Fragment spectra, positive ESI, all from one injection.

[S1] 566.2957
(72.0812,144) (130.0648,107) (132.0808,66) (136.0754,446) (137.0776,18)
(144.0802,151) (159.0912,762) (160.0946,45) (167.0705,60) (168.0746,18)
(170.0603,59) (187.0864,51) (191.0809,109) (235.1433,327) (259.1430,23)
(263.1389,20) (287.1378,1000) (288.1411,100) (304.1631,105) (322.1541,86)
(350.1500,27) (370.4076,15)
C30H40N5O6+; most likely C30H39N5O6 as [M+H]+. No structure assigned. Class: Polypeptides. Retention 460 s.
Ranked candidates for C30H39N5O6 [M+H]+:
- CC(C)C(N)C(=O)NC(Cc1ccc(O)cc1)C(=O)NC(Cc1c[nH]c2ccccc12)C(=O)NC(C(=O)O)C(C)C (in silico) (0.19)
- none of these (0.81)

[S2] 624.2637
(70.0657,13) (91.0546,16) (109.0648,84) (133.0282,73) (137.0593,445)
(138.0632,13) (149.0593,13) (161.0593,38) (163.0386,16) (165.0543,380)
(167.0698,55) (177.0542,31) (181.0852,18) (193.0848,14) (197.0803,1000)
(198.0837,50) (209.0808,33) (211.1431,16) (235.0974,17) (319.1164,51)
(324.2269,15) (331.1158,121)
C30H42NO13+; most likely C30H38O13 as [M+NH4]+. No structure assigned. Class: Dibenzylbutane lignans. Retention 454 s.

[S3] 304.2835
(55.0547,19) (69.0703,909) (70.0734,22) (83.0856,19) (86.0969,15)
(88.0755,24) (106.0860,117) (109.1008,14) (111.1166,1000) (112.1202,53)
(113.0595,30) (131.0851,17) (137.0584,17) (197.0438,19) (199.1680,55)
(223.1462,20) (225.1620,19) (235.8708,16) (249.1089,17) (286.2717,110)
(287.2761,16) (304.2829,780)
C17H38NO3+; most likely C17H34O3 as [M+NH4]+. No structure assigned. Retention 454 s.

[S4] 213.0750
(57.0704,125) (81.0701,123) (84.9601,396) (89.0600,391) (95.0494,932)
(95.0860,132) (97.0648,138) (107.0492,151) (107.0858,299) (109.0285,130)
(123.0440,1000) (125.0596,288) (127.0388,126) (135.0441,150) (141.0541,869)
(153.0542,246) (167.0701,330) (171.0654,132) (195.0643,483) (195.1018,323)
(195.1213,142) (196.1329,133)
The ion is C10H13O5+. Retention 462 s.

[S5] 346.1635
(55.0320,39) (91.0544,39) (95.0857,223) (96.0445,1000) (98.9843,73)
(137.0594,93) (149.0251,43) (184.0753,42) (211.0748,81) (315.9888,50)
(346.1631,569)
Tentative composition C19H24NO5+. Retention 442 s.

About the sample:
Listed for the study as a whole: Bacteria, Fungi
Mass spectrometer: Q Exactive Plus
Run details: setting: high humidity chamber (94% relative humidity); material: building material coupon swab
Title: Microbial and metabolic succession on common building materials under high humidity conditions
Tags: metabolomics, built environment
